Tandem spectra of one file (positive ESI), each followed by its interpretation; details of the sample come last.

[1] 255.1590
peak 95.0860 / 55 [C7H11+]
peak 109.1015 / 174 [C8H13+]
peak 137.0961 / 68 [C9H13O+]
peak 139.0753 / 120 [C8H11O2+]
peak 149.1325 / 107 [C11H17+]
peak 151.1481 / 113 [C11H19+]
peak 167.1429 / 80 [C11H19O+]
peak 195.1379 / 999 [C12H19O2+]
peak 196.1413 / 161
peak 255.1584 / 100 [C14H23O4+ precursor]
Interpretation: The ion is C14H23O4+. tR 252 s.

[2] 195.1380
peak 81.0704 / 407 [C6H9+]
peak 93.0704 / 373 [C7H9+]
peak 95.0860 / 719 [C7H11+]
peak 107.0859 / 408 [C8H11+]
peak 109.1015 / 999 [C8H13+]
peak 111.0807 / 461 [C7H11O+]
peak 125.0962 / 332 [C8H13O+]
peak 149.1325 / 556 [C11H17+]
peak 167.1429 / 432 [C11H19O+]
peak 195.1406 / 463
Interpretation: The ion is C12H19O2+. tR 255 s.

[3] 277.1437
peak 81.0705 / 45 [C6H9+]
peak 95.0860 / 56 [C7H11+]
peak 107.0859 / 51 [C8H11+]
peak 121.1014 / 55 [C9H13+]
peak 149.0234 / 999 [C8H5O3+]
peak 150.0267 / 112
peak 175.0754 / 128 [C11H11O2+]
peak 203.0703 / 94 [C12H11O3+]
peak 221.0807 / 48 [C12H13O4+]
peak 277.1475 / 74
Interpretation: The ion is C16H21O4+. tR 277 s.

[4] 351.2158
peak 81.0705 / 387 [C6H9+]
peak 93.0704 / 466 [C7H9+]
peak 95.0860 / 466 [C7H11+]
peak 107.0859 / 529 [C8H11+]
peak 117.0913 / 549 [C6H13O2+]
peak 167.1067 / 407 [C10H15O2+]
peak 189.1485 / 881 [C10H21O3+]
peak 287.2003 / 447 [C19H27O2+]
peak 333.2060 / 534 [C20H29O4+]
peak 351.2154 / 999 [C20H31O5+ precursor]
Interpretation: The ion is C20H31O5+. tR 273 s.

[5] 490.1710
peak 89.0602 / 432 [C4H9O2+]
peak 133.0859 / 135 [C6H13O3+]
peak 149.0233 / 999 [C8H5O3+]
peak 150.0267 / 90
peak 193.0496 / 862 [C10H9O4+]
peak 194.0533 / 101
peak 237.0755 / 322 [C12H13O5+]
peak 281.1018 / 257 [C14H17O6+]
peak 473.1440 / 449 [C24H25O10+]
peak 474.1470 / 147
Interpretation: Likely formula C24H24O10 ([M+NH4]+, ion C24H28NO10+). tR 274 s.
Possible structures for C24H24O10 [M+NH4]+ (probability): O=C1OCCOCCOC(=O)c2ccccc2C(=O)OCCOCCOC(=O)c2ccccc21, p=0.30; O=C1OCCOCCOC(=O)c2ccc(cc2)C(=O)OCCOCCOC(=O)c2ccc1cc2, p=0.24; something else, p=0.46

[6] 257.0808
peak 81.0705 / 47
peak 91.0547 / 35 [C7H7+]
peak 95.0860 / 43
peak 103.0546 / 36 [C8H7+]
peak 131.0492 / 330 [C9H7O+]
peak 132.0525 / 33
peak 153.0182 / 474 [C7H5O4+]
peak 154.0216 / 45
peak 198.2216 / 393
peak 257.0807 / 999 [C15H13O4+ precursor]
Interpretation: Likely formula C15H12O4 ([M+H]+, ion C15H13O4+). tR 271 s.
Possible structures for C15H12O4 [M+H]+ (probability): Pinocembrin, O=C1CC(c2ccccc2)Oc2cc(O)cc(O)c21, p=0.46; Pinocembrin chalcone, O=C(C=Cc1ccccc1)c1c(O)cc(O)cc1O, p=0.08; something else, p=0.46

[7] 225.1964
peak 83.0861 / 52 [C6H11+ from *C1CCCCC1]
peak 95.0496 / 12
peak 95.0860 / 11
peak 100.1125 / 384 [C6H14N+ from *NC1CCCCC1]
peak 101.1158 / 29
peak 109.1015 / 12
peak 125.0963 / 13
peak 143.1179 / 76 [C7H15N2O+ from *NC(=O)NC1CCCCC1]
peak 151.1116 / 12
peak 225.1960 / 999 [C13H25N2O+ precursor]
Interpretation: Best structure, with high confidence: Dicyclohexylurea, O=C(NC1CCCCC1)NC1CCCCC1 (C13H24N2O, [M+H]+). Likely class: Organic carbonic acids and derivatives. tR 254 s.
Possible structures for C13H24N2O [M+H]+ (probability): Dicyclohexylurea, O=C(NC1CCCCC1)NC1CCCCC1, p=0.95; something else, p=0.05

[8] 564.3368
peak 83.0861 / 516 [C6H11+]
peak 97.1016 / 564 [C7H13+]
peak 125.0963 / 945 [C8H13O+]
peak 143.0703 / 433 [C7H11O3+]
peak 175.0968 / 430 [C8H15O4+]
peak 189.1121 / 818 [C9H17O4+]
peak 213.1120 / 447 [C11H17O4+]
peak 227.1277 / 999 [C12H19O4+]
peak 245.1381 / 543 [C12H21O5+]
peak 529.3009 / 410 [C27H45O10+]
Interpretation: The ion is C27H50NO11+. tR 269 s.

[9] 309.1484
peak 107.0494 / 456 [C7H7O+]
peak 133.0648 / 504 [C9H9O+]
peak 137.0597 / 628 [C8H9O2+]
peak 161.0596 / 363 [C10H9O2+]
peak 162.0675 / 625 [C10H10O2+•]
peak 185.0960 / 226 [C13H13O+]
peak 235.0752 / 507 [C16H11O2+]
peak 267.1013 / 231 [C17H15O3+]
peak 277.1220 / 212 [C19H17O2+]
peak 309.1480 / 999 [C20H21O3+ precursor]
Interpretation: The ion is C20H21O3+. tR 273 s.

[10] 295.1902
peak 81.0705 / 637 [C6H9+]
peak 93.0704 / 468 [C7H9+]
peak 95.0860 / 780 [C7H11+]
peak 107.0860 / 638 [C8H11+]
peak 109.1015 / 525 [C8H13+]
peak 121.1013 / 596 [C9H13+]
peak 125.0963 / 821 [C8H13O+]
peak 209.1170 / 999 [C12H17O3+]
peak 211.0753 / 516
peak 277.2208 / 706
Interpretation: The ion is C17H27O4+. tR 264 s.

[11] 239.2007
peak 81.0705 / 748 [C6H9+]
peak 83.0861 / 270 [C6H11+]
peak 93.0704 / 228 [C7H9+]
peak 95.0860 / 999 [C7H11+]
peak 97.1017 / 273 [C7H13+]
peak 109.1015 / 533 [C8H13+]
peak 121.1014 / 283 [C9H13+]
peak 123.1171 / 242 [C9H15+]
peak 203.1797 / 309 [C15H23+]
peak 211.2056 / 855 [C14H27O+]
Interpretation: The ion is C15H27O2+. tR 277 s.

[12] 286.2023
peak 81.0705 / 277 [C6H9+]
peak 83.0497 / 428 [C5H7O+]
peak 93.0704 / 301 [C7H9+]
peak 95.0860 / 365 [C7H11+]
peak 107.0858 / 234 [C8H11+]
peak 109.1015 / 246 [C8H13+]
peak 123.1170 / 999 [C9H15+]
peak 133.1012 / 609 [C10H13+]
peak 155.1066 / 597 [C9H15O2+]
peak 226.2163 / 252
Interpretation: The ion is C15H28NO4+. Likely class: Carboxylic acids and derivatives. tR 252 s.

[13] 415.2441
peak 83.0861 / 391 [C6H11+]
peak 98.9846 / 539 [H4O4P+]
peak 101.0965 / 519 [C6H13O+]
peak 125.0000 / 279 [C2H6O4P+]
peak 125.0963 / 248
peak 143.0104 / 967 [C2H8O5P+]
peak 199.0730 / 999 [C6H16O5P+]
peak 243.0992 / 886 [C8H20O6P+]
peak 297.1461 / 468 [C12H26O6P+]
peak 299.1619 / 286 [C12H28O6P+]
Interpretation: [M+H]+ of C18H39O8P; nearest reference C(COP(=O)(OCCOCCCC)OCCOCCC(C)O)OCCCC, or a close isomer. tR 269 s.

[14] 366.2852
peak 81.0705 / 140 [C6H9+]
peak 97.0652 / 70 [C6H9O+]
peak 99.0809 / 427 [C6H11O+]
peak 101.0965 / 110 [C6H13O+]
peak 115.0757 / 327 [C6H11O2+]
peak 117.0913 / 169 [C6H13O2+]
peak 157.1223 / 999 [C9H17O2+]
peak 158.1257 / 121
peak 175.1329 / 79 [C9H19O3+]
peak 349.2585 / 203 [C18H37O6+]
Interpretation: Likely formula C18H36O6 ([M+NH4]+, ion C18H40NO6+). tR 250 s.
Possible structures for C18H36O6 [M+NH4]+ (probability): CC1COC(C)COC(C)COC(C)COC(C)COC(C)CO1, p=0.07; 1,5,9,13,17,21-hexaoxacyclotetracosane, C1COCCCOCCCOCCCOCCCOCCCOC1, p=0.04; C=CCOCC(C)OCC(C)OCC(C)OCC(C)OCC(C)O, p=0.04; something else, p=0.85

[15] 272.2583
peak 81.0706 / 28 [C6H9+]
peak 85.1018 / 20 [C6H13+]
peak 95.0860 / 26 [C7H11+]
peak 97.1017 / 18 [C7H13+]
peak 104.0710 / 219 [C4H10NO2+]
peak 109.1015 / 16 [C8H13+]
peak 133.1015 / 16 [C10H13+]
peak 254.2477 / 77 [C16H32NO+]
peak 255.2511 / 16
peak 272.2583 / 999 [C16H34NO2+ precursor]
Interpretation: The ion is C16H34NO2+. tR 272 s.

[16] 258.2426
peak 81.0705 / 83 [C6H9+]
peak 86.0608 / 65 [C4H8NO+]
peak 95.0859 / 99 [C7H11+]
peak 107.0860 / 69 [C8H11+]
peak 109.1017 / 64 [C8H13+]
peak 157.1013 / 69
peak 198.2217 / 629 [C13H28N+]
peak 199.2248 / 99
peak 205.1014 / 71
peak 258.2428 / 999 [C15H32NO2+ precursor]
Interpretation: Likely formula C15H31NO2 ([M+H]+, ion C15H32NO2+). tR 273 s.
Possible structures for C15H31NO2 [M+H]+ (probability): 3-(dodecylamino)propanoic acid, CCCCCCCCCCCCNCCC(=O)O, p=0.12; something else, p=0.88

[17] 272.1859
peak 109.1015 / 82 [C8H13+]
peak 137.0960 / 38
peak 139.0753 / 60 [C8H11O2+]
peak 149.1325 / 55 [C11H17+]
peak 151.1481 / 56 [C11H19+]
peak 167.1430 / 34
peak 195.1379 / 999 [C12H19O2+]
peak 196.1413 / 172
peak 255.1588 / 557 [C14H23O4+]
peak 256.1623 / 120
Interpretation: The ion is C14H26NO4+. tR 254 s.

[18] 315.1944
peak 93.0705 / 146 [C7H9+]
peak 95.0860 / 117 [C7H11+]
peak 109.1015 / 99 [C8H13+]
peak 147.0804 / 116 [C10H11O+]
peak 149.0962 / 125 [C10H13O+]
peak 161.0961 / 175 [C11H13O+]
peak 269.1898 / 145 [C19H25O+]
peak 271.2097 / 115
peak 299.2060 / 120
peak 315.1954 / 999 [C20H27O3+ precursor]
Interpretation: The ion is C20H27O3+. tR 268 s.
Possible structures for C20H26O3 [M+H]+ (probability): 12-Oxograndiflorenic acid, C=C1CC23CCC4C(C)(C(=O)O)CCCC4(C)C2=CC(=O)C1C3, p=0.06; CC(C)c1ccc2c(c1)C(=O)CC1C(C)(C(=O)O)CCCC21C, p=0.05; C=CC1(C)C=C2CCC3C(C)(C(=O)O)CCCC3(C)C2=CC1=O (in silico), p=0.05; something else, p=0.84

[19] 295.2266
peak 81.0705 / 605 [C6H9+]
peak 93.0703 / 438 [C7H9+]
peak 95.0860 / 701 [C7H11+]
peak 107.0859 / 549 [C8H11+]
peak 109.1015 / 451 [C8H13+]
peak 121.1013 / 761 [C9H13+]
peak 123.0806 / 391 [C8H11O+]
peak 133.0649 / 511 [C9H9O+]
peak 135.1169 / 393 [C10H15+]
peak 177.1637 / 999 [C13H21+]
Interpretation: Likely formula C18H30O3 ([M+H]+, ion C18H31O3+). tR 271 s.

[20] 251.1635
peak 81.0704 / 235 [C6H9+]
peak 91.0547 / 999 [C7H7+]
peak 93.0704 / 248 [C7H9+]
peak 95.0860 / 317 [C7H11+]
peak 99.0445 / 228
peak 119.0858 / 222 [C9H11+]
peak 133.1013 / 410 [C10H13+]
peak 173.1324 / 225
peak 175.1118 / 282 [C12H15O+]
peak 233.1532 / 366 [C15H21O2+]
Interpretation: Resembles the [M+H]+ spectrum of 11-Hydroxydrim-7-en-6-one (CC1=CC(=O)C2C(C)(C)CCCC2(C)C1CO, m/z 237.1849); the precursor differs by +O -H2. Likely C15H22O3, observed as [M+H]+. Treat the relationship as a lead only. tR 260 s.

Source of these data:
Source given for the study: environmental samples
Acquired on: Q Exactive
Preparation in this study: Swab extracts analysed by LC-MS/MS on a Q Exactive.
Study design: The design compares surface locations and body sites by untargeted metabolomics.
Area: Driver
Material: car surface swab
Project: MS Human habitat Group 3
